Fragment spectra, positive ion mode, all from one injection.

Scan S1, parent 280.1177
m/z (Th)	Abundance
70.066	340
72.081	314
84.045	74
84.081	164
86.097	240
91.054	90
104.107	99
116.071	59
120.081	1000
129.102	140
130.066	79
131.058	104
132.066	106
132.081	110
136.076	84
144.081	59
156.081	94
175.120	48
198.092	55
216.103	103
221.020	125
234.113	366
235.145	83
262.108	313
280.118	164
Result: Ion formula C14H18NO5+; adduct and structure open. Class: Carboxylic acids and derivatives. (p = 0.99). Retention time: 0.6 min.
Assigned peaks: 70.066 = C4H8N+ | 72.081 = C4H10N+ | 84.045 = C4H6NO+ | 84.081 = C5H10N+ | 86.097 = C5H12N+ | 91.054 = C7H7+ | 116.071 = C5H10NO2+ | 120.081 = C8H10N+ | 130.066 = C9H8N+ | 132.066 = C5H10NO3+ | 132.081 = C9H10N+ | 136.076 = C8H10NO+ | 144.081 = C10H10N+ | 156.081 = C11H10N+ | 198.092 = C13H12NO+ | 216.103 = C13H14NO2+ | 234.113 = C13H16NO3+ | 262.108 = C14H16NO4+ | 280.118 = C14H18NO5+ (precursor)

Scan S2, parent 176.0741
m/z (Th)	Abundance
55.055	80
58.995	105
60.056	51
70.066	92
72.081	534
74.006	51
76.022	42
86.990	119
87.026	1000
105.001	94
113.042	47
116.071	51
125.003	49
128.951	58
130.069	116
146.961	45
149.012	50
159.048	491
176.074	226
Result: C7H14NO2S+; most likely C7H13NO2S as [M+H]+. No structure assigned. Class: Carboxylic acids and derivatives. (p = 0.97). Retention time: 0.6 min.
Assigned peaks: 55.055 = C4H7+ | 58.995 = C2H3S+ | 70.066 = C4H8N+ | 72.081 = C4H10N+ | 74.006 = C2H4NS+ | 76.022 = C2H6NS+ | 86.990 = C3H3OS+ | 87.026 = C4H7S+ | 105.001 = C3H5O2S+ | 113.042 = C6H9S+ | 116.071 = C5H10NO2+ | 130.069 = C6H12NS+ | 159.048 = C7H11O2S+ | 176.074 = C7H14NO2S+ (precursor)
Ranked candidates for C7H13NO2S [M+H]+: 2-propyl-1,3-thiazolidine-4-carboxylic acid, CCCC1NC(C(=O)O)CS1: 0.42 | 2-propan-2-yl-1,3-thiazolidine-4-carboxylic acid, CC(C)C1NC(C(=O)O)CS1: 0.15 | none of these: 0.43

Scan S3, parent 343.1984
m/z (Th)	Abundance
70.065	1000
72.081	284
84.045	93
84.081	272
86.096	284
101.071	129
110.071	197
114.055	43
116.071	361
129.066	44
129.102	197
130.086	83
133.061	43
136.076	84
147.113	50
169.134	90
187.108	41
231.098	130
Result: C15H27N4O5+; most likely C15H26N4O5 as [M+H]+. No structure assigned. (p = 0.94). Retention time: 0.6 min.
Assigned peaks: 70.065 = C4H8N+ | 72.081 = C4H10N+ | 84.045 = C4H6NO+ | 84.081 = C5H10N+ | 86.096 = C5H12N+ | 101.071 = C4H9N2O+ | 110.071 = C5H8N3+ | 114.055 = C5H8NO2+ | 116.071 = C5H10NO2+ | 129.066 = C5H9N2O2+ | 129.102 = C6H13N2O+ | 130.086 = C6H12NO2+ | 133.061 = C4H9N2O3+ | 136.076 = C8H10NO+ | 147.113 = C6H15N2O2+ | 169.134 = C9H17N2O+ | 187.108 = C8H15N2O3+ | 231.098 = C9H15N2O5+
Ranked candidates for C15H26N4O5 [M+H]+: Leu-Asn-Pro, CC(C)CC(N)C(=O)NC(CC(N)=O)C(=O)N1CCCC1C(=O)O: 0.05 | Gln-Val-Pro, CC(C)C(NC(=O)C(N)CCC(N)=O)C(=O)N1CCCC1C(=O)O: 0.04 | Asn-Ile-Pro, CCC(C)C(NC(=O)C(N)CC(N)=O)C(=O)N1CCCC1C(=O)O: 0.04 | none of these: 0.87

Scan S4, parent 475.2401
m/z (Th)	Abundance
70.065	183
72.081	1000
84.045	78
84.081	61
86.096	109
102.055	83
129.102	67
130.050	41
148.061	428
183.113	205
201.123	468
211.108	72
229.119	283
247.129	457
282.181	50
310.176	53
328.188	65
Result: C20H35N4O9+; most likely C20H34N4O9 as [M+H]+. No structure assigned. Class: Polypeptides. (p = 1.00). Retention time: 0.6 min.
Assigned peaks: 70.065 = C4H8N+ | 72.081 = C4H10N+ | 84.045 = C4H6NO+ | 84.081 = C5H10N+ | 86.096 = C5H12N+ | 102.055 = C4H8NO2+ | 129.102 = C6H13N2O+ | 130.050 = C5H8NO3+ | 148.061 = C5H10NO4+ | 183.113 = C9H15N2O2+ | 201.123 = C9H17N2O3+ | 211.108 = C10H15N2O3+ | 229.119 = C10H17N2O4+ | 247.129 = C10H19N2O5+ | 282.181 = C14H24N3O3+ | 310.176 = C15H24N3O4+ | 328.188 = C15H26N3O5+
Ranked candidates for C20H34N4O9 [M+H]+: CC(C)C(NC(=O)C(N)CCC(=O)O)C(=O)NC(C(=O)NC(CCC(=O)O)C(=O)O)C(C)C (in silico): 0.20 | none of these: 0.80

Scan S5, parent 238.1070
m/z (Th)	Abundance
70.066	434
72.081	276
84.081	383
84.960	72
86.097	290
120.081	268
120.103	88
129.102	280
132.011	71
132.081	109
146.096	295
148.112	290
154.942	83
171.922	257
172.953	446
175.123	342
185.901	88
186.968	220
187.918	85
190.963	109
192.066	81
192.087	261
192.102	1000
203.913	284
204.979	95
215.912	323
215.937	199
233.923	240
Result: Ion formula C12H16NO4+; adduct and structure open. (p = 0.96). Retention time: 0.6 min.
Assigned peaks: 70.066 = C4H8N+ | 72.081 = C4H10N+ | 84.081 = C5H10N+ | 86.097 = C5H12N+ | 120.081 = C8H10N+ | 132.081 = C9H10N+ | 146.096 = C10H12N+ | 148.112 = C10H14N+ | 192.066 = C10H10NO3+ | 192.102 = C11H14NO2+

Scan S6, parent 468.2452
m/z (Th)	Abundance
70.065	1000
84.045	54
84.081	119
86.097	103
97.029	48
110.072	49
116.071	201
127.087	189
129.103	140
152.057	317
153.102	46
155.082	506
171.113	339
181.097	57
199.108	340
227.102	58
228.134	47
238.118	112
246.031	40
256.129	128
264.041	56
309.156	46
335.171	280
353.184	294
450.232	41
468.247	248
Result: C21H34N5O7+; most likely C21H33N5O7 as [M+H]+. No structure assigned. (p = 0.96). Retention time: 0.6 min.
Assigned peaks: 70.065 = C4H8N+ | 84.045 = C4H6NO+ | 84.081 = C5H10N+ | 86.097 = C5H12N+ | 97.029 = C5H5O2+ | 110.072 = C5H8N3+ | 116.071 = C5H10NO2+ | 127.087 = C6H11N2O+ | 129.103 = C6H13N2O+ | 152.057 = C5H6N5O+ | 153.102 = C8H13N2O+ | 155.082 = C7H11N2O2+ | 171.113 = C8H15N2O2+ | 181.097 = C9H13N2O2+ | 199.108 = C9H15N2O3+ | 227.102 = C10H15N2O4+ | 228.134 = C10H18N3O3+ | 238.118 = C11H16N3O3+ | 256.129 = C11H18N3O4+ | 309.156 = C14H21N4O4+ | 335.171 = C16H23N4O4+ | 468.247 = C21H34N5O7+ (precursor)
Ranked candidates for C21H33N5O7 [M+H]+: CC(O)C(NC(=O)C1CCCN1C(=O)CNC(=O)C1CCCN1)C(=O)N1CCCC1C(=O)O (in silico): 0.19 | none of these: 0.81

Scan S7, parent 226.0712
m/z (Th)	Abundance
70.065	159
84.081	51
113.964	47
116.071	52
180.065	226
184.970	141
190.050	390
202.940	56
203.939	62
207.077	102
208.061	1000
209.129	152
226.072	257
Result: C10H12NO5+; most likely C10H11NO5 as [M+H]+. No structure assigned. (p = 0.95). Retention time: 0.6 min.
Assigned peaks: 70.065 = C4H8N+ | 180.065 = C9H10NO3+ | 190.050 = C10H8NO3+ | 208.061 = C10H10NO4+ | 226.072 = C10H12NO5+ (precursor)

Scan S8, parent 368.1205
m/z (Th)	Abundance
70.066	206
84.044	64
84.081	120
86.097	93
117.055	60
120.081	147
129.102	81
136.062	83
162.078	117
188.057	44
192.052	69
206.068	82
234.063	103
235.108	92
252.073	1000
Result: C14H18N5O7+; most likely C14H17N5O7 as [M+H]+. No structure assigned. (p = 0.96). Retention time: 0.7 min.
Assigned peaks: 70.066 = C4H8N+ | 84.044 = C4H6NO+ | 84.081 = C5H10N+ | 86.097 = C5H12N+ | 117.055 = C5H9O3+ | 120.081 = C8H10N+ | 129.102 = C6H13N2O+ | 136.062 = C5H6N5+ | 162.078 = C7H8N5+ | 188.057 = C8H6N5O+ | 192.052 = C7H6N5O2+ | 206.068 = C8H8N5O2+ | 234.063 = C9H8N5O3+ | 235.108 = C12H15N2O3+ | 252.073 = C9H10N5O4+
Ranked candidates for C14H17N5O7 [M+H]+: O=C(O)CC(Nc1ncnc2c1ncn2C1CC(O)C(CO)O1)C(=O)O (in silico): 0.22 | none of these: 0.78

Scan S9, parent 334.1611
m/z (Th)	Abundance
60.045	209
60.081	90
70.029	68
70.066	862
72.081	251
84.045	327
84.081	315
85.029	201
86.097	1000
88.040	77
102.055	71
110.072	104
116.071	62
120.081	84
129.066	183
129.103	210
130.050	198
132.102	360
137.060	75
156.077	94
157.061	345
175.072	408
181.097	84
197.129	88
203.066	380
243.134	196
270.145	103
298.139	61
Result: C13H24N3O7+; most likely C13H23N3O7 as [M+H]+. No structure assigned. (p = 0.98). Retention time: 0.7 min.
Assigned peaks: 60.045 = C2H6NO+ | 60.081 = C3H10N+ | 70.029 = C3H4NO+ | 70.066 = C4H8N+ | 72.081 = C4H10N+ | 84.045 = C4H6NO+ | 84.081 = C5H10N+ | 85.029 = C4H5O2+ | 86.097 = C5H12N+ | 88.040 = C3H6NO2+ | 102.055 = C4H8NO2+ | 110.072 = C5H8N3+ | 116.071 = C5H10NO2+ | 120.081 = C8H10N+ | 129.066 = C5H9N2O2+ | 129.103 = C6H13N2O+ | 130.050 = C5H8NO3+ | 132.102 = C6H14NO2+ | 137.060 = C8H9O2+ | 156.077 = C6H10N3O2+ | 157.061 = C6H9N2O3+ | 175.072 = C6H11N2O4+ | 181.097 = C9H13N2O2+ | 197.129 = C10H17N2O2+ | 203.066 = C7H11N2O5+ | 243.134 = C11H19N2O4+ | 270.145 = C12H20N3O4+ | 298.139 = C13H20N3O5+

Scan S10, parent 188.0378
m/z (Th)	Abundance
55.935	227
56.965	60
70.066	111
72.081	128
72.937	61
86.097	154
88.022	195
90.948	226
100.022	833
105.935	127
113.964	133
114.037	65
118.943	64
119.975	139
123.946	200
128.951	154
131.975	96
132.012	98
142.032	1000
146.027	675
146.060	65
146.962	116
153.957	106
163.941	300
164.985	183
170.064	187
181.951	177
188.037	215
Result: Ion formula C7H10NO3S+; adduct and structure open. This ion alone may not settle the call. (p = 0.98). Retention time: 0.7 min.
Assigned peaks: 70.066 = C4H8N+ | 72.081 = C4H10N+ | 88.022 = C3H6NS+ | 100.022 = C4H6NS+ | 113.964 = C3NO2S+ | 114.037 = C5H8NS+ | 119.975 = C2H2NO3S+ | 131.975 = C3H2NO3S+ | 132.012 = C4H6NO2S+ | 142.032 = C6H8NOS+ | 146.027 = C5H8NO2S+ | 188.037 = C7H10NO3S+ (precursor)

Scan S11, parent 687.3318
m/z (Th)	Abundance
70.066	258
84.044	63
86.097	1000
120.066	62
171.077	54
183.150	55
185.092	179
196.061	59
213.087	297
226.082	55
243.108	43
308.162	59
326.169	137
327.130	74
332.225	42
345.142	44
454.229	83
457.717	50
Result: C28H47N8O12+; most likely C28H46N8O12 as [M+H]+. No structure assigned. (p = 0.94). Retention time: 0.7 min.
Assigned peaks: 70.066 = C4H8N+ | 84.044 = C4H6NO+ | 86.097 = C5H12N+ | 120.066 = C4H10NO3+ | 171.077 = C7H11N2O3+ | 183.150 = C10H19N2O+ | 185.092 = C8H13N2O3+ | 196.061 = C9H10NO4+ | 213.087 = C9H13N2O4+ | 226.082 = C9H12N3O4+
Ranked candidates for C28H46N8O12 [M+H]+: CCC(C)C(NC(=O)C1CCCN1C(=O)C(N)CC(=O)O)C(=O)NC(CCC(N)=O)C(=O)NC(CC(N)=O)C(=O)NC(C(=O)O)C(C)O (in silico): 0.16 | none of these: 0.84

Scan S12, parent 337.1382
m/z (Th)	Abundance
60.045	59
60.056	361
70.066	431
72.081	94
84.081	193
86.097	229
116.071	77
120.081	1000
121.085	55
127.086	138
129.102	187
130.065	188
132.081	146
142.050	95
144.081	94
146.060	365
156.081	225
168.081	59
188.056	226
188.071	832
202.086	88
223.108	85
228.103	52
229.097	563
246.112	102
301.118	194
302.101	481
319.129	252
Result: C16H21N2O6+; most likely C16H20N2O6 as [M+H]+. No structure assigned. (p = 0.90). Retention time: 0.9 min.
Assigned peaks: 60.045 = C2H6NO+ | 70.066 = C4H8N+ | 72.081 = C4H10N+ | 84.081 = C5H10N+ | 86.097 = C5H12N+ | 116.071 = C5H10NO2+ | 120.081 = C8H10N+ | 127.086 = C6H11N2O+ | 129.102 = C6H13N2O+ | 130.065 = C9H8N+ | 132.081 = C9H10N+ | 142.050 = C6H8NO3+ | 144.081 = C10H10N+ | 146.060 = C9H8NO+ | 156.081 = C11H10N+ | 168.081 = C12H10N+ | 188.056 = C7H10NO5+ | 188.071 = C11H10NO2+ | 202.086 = C12H12NO2+ | 223.108 = C11H15N2O3+ | 228.103 = C14H14NO2+ | 229.097 = C13H13N2O2+ | 246.112 = C14H16NO3+ | 301.118 = C16H17N2O4+ | 319.129 = C16H19N2O5+

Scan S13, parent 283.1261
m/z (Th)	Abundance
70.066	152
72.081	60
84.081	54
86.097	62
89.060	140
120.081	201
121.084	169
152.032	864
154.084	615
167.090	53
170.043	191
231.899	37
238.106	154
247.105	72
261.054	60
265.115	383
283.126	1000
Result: C11H20N2NaO5+; most likely C11H20N2O5 as [M+Na]+. No structure assigned. Class: Carboxylic acids and derivatives. (p = 0.96). Retention time: 0.9 min.
Assigned peaks: 70.066 = C4H8N+ | 72.081 = C4H10N+ | 84.081 = C5H10N+ | 86.097 = C5H12N+ | 89.060 = C4H9O2+ | 120.081 = C8H10N+ | 152.032 = C5H7NNaO3+ | 154.084 = C6H13NNaO2+ | 170.043 = C5H9NNaO4+ | 238.106 = C10H17NNaO4+ | 265.115 = C11H18N2NaO4+ | 283.126 = C11H20N2NaO5+ (precursor)
Ranked candidates for C11H20N2O5 [M+Na]+: gamma-Glutamylleucine, CC(C)CC(NC(=O)CCC(N)C(=O)O)C(=O)O: 0.14 | gamma-Glu-Ile, CCC(C)C(NC(=O)CCC(N)C(=O)O)C(=O)O: 0.06 | none of these: 0.80

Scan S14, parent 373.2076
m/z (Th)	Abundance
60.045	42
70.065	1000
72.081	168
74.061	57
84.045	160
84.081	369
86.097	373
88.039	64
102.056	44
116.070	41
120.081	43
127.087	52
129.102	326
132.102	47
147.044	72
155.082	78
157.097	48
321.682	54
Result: C16H29N4O6+; most likely C16H28N4O6 as [M+H]+. No structure assigned. (p = 0.96). Retention time: 1.0 min.
Assigned peaks: 60.045 = C2H6NO+ | 70.065 = C4H8N+ | 72.081 = C4H10N+ | 74.061 = C3H8NO+ | 84.045 = C4H6NO+ | 84.081 = C5H10N+ | 86.097 = C5H12N+ | 88.039 = C3H6NO2+ | 102.056 = C4H8NO2+ | 116.070 = C5H10NO2+ | 120.081 = C8H10N+ | 127.087 = C6H11N2O+ | 129.102 = C6H13N2O+ | 132.102 = C6H14NO2+ | 147.044 = C9H7O2+ | 155.082 = C7H11N2O2+ | 157.097 = C7H13N2O2+

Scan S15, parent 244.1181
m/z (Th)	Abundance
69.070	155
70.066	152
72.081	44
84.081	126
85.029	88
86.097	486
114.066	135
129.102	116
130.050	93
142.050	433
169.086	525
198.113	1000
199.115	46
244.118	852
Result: Ion formula C11H18NO5+; adduct and structure open. Class: Carboxylic acids and derivatives. (p = 1.00). Retention time: 1.0 min.
Assigned peaks: 69.070 = C5H9+ | 70.066 = C4H8N+ | 72.081 = C4H10N+ | 84.081 = C5H10N+ | 85.029 = C4H5O2+ | 86.097 = C5H12N+ | 130.050 = C5H8NO3+ | 142.050 = C6H8NO3+ | 169.086 = C9H13O3+ | 198.113 = C10H16NO3+ | 244.118 = C11H18NO5+ (precursor)

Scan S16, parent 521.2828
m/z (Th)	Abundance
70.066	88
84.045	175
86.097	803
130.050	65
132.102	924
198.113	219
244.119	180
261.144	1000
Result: Ion formula C22H41N4O10+; adduct and structure open. Class: Carboxylic acids and derivatives. (p = 0.99). Retention time: 1.0 min.
Assigned peaks: 70.066 = C4H8N+ | 84.045 = C4H6NO+ | 86.097 = C5H12N+ | 130.050 = C5H8NO3+ | 132.102 = C6H14NO2+ | 198.113 = C10H16NO3+ | 244.119 = C11H18NO5+ | 261.144 = C11H21N2O5+

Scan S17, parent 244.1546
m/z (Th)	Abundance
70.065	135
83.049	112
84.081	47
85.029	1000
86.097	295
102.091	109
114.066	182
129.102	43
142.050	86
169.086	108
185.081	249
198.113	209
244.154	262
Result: [M+H]+ of CAR 5:1, C12H21NO4 (rule-based lipid annotation). Retention time: 1.1 min.
Assigned peaks: 70.065 = C4H8N+ | 83.049 = C5H7O+ | 84.081 = C5H10N+ | 85.029 = C4H5O2+ | 86.097 = C5H12N+ | 102.091 = C5H12NO+ | 142.050 = C6H8NO3+ | 169.086 = C9H13O3+ | 185.081 = C9H13O4+ | 198.113 = C10H16NO3+ | 244.154 = C12H22NO4+ (precursor)

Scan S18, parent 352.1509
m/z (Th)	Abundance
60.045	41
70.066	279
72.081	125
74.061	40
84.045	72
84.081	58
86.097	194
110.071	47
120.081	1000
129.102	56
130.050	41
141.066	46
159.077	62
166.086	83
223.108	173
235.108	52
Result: C16H22N3O6+; most likely C16H21N3O6 as [M+H]+. No structure assigned. Class: Carboxylic acids and derivatives. (p = 0.97). Retention time: 1.2 min.
Assigned peaks: 60.045 = C2H6NO+ | 70.066 = C4H8N+ | 72.081 = C4H10N+ | 74.061 = C3H8NO+ | 84.045 = C4H6NO+ | 84.081 = C5H10N+ | 86.097 = C5H12N+ | 110.071 = C5H8N3+ | 120.081 = C8H10N+ | 129.102 = C6H13N2O+ | 130.050 = C5H8NO3+ | 141.066 = C6H9N2O2+ | 159.077 = C6H11N2O3+ | 166.086 = C9H12NO2+ | 223.108 = C11H15N2O3+ | 235.108 = C12H15N2O3+
Ranked candidates for C16H21N3O6 [M+H]+: NC(CCC(=O)NC(Cc1ccccc1)C(=O)NCC(=O)O)C(=O)O (in silico): 0.20 | Glu-Phe-Gly, NC(CCC(=O)O)C(=O)NC(Cc1ccccc1)C(=O)NCC(=O)O: 0.04 | Gly-Phe-Glu, NCC(=O)NC(Cc1ccccc1)C(=O)NC(CCC(=O)O)C(=O)O: 0.03 | none of these: 0.73

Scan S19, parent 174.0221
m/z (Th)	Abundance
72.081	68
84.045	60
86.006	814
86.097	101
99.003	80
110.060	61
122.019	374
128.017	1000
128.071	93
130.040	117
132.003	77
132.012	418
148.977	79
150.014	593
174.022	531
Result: Ion formula C6H8NO3S+; adduct and structure open. (p = 0.94). Retention time: 1.2 min.
Assigned peaks: 84.045 = C4H6NO+ | 86.006 = C3H4NS+ | 110.060 = C6H8NO+ | 128.017 = C5H6NOS+ | 132.012 = C4H6NO2S+ | 174.022 = C6H8NO3S+ (precursor)
Ranked candidates for C6H7NO3S [M+H]+: 7-oxo-4-thia-1-azabicyclo[3.2.0]heptane-2-carboxylic acid, O=C(O)C1CSC2CC(=O)N21: 0.17 | CC(=O)C1=NC(C(=O)O)CS1 (in silico): 0.16 | 7-oxo-4-thia-1-azabicyclo[3.2.0]heptane-3-carboxylic acid, O=C(O)C1CN2C(=O)CC2S1: 0.04 | none of these: 0.63

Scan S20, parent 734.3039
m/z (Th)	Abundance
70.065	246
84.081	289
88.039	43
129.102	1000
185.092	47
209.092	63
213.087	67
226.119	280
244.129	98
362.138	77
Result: Ion formula C29H48N7O13S+; adduct and structure open. Class: Polypeptides. (p = 0.95). Retention time: 1.3 min.
Assigned peaks: 70.065 = C4H8N+ | 84.081 = C5H10N+ | 88.039 = C3H6NO2+ | 129.102 = C6H13N2O+ | 185.092 = C8H13N2O3+ | 209.092 = C10H13N2O3+ | 213.087 = C9H13N2O4+ | 226.119 = C10H16N3O3+ | 244.129 = C10H18N3O4+

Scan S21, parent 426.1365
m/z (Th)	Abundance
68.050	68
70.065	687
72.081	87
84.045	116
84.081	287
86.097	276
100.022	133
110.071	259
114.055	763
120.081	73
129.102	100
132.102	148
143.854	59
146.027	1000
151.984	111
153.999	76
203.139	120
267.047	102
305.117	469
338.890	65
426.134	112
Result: C15H28N3O7S2+; most likely C15H27N3O7S2 as [M+H]+. No structure assigned. Class: Carboxylic acids and derivatives. (p = 0.94). Retention time: 1.3 min.
Assigned peaks: 68.050 = C4H6N+ | 70.065 = C4H8N+ | 72.081 = C4H10N+ | 84.045 = C4H6NO+ | 84.081 = C5H10N+ | 86.097 = C5H12N+ | 100.022 = C4H6NS+ | 110.071 = C5H8N3+ | 114.055 = C5H8NO2+ | 120.081 = C8H10N+ | 129.102 = C6H13N2O+ | 132.102 = C6H14NO2+ | 146.027 = C5H8NO2S+ | 203.139 = C9H19N2O3+ | 267.047 = C8H15N2O4S2+ | 305.117 = C12H21N2O5S+ | 426.134 = C15H28N3O7S2+ (precursor)
Ranked candidates for C15H27N3O7S2 [M+H]+: CC(C)CC(NC(=O)C(C)NC(CSSCC(N)C(=O)O)C(=O)O)C(=O)O (in silico): 0.11 | CCC(C)C(NC(=O)C(C)NC(CSSCC(N)C(=O)O)C(=O)O)C(=O)O (in silico): 0.03 | none of these: 0.86

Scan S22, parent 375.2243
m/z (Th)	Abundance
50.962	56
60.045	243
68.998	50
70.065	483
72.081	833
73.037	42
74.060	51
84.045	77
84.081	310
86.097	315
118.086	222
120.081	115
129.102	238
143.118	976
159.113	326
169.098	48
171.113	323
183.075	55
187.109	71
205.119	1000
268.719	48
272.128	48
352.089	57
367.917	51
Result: C16H31N4O6+; most likely C16H30N4O6 as [M+H]+. No structure assigned. (p = 0.98). Retention time: 1.3 min.
Assigned peaks: 60.045 = C2H6NO+ | 70.065 = C4H8N+ | 72.081 = C4H10N+ | 74.060 = C3H8NO+ | 84.045 = C4H6NO+ | 84.081 = C5H10N+ | 86.097 = C5H12N+ | 118.086 = C5H12NO2+ | 120.081 = C8H10N+ | 129.102 = C6H13N2O+ | 143.118 = C7H15N2O+ | 159.113 = C7H15N2O2+ | 169.098 = C8H13N2O2+ | 171.113 = C8H15N2O2+ | 187.109 = C8H15N2O3+ | 205.119 = C8H17N2O4+
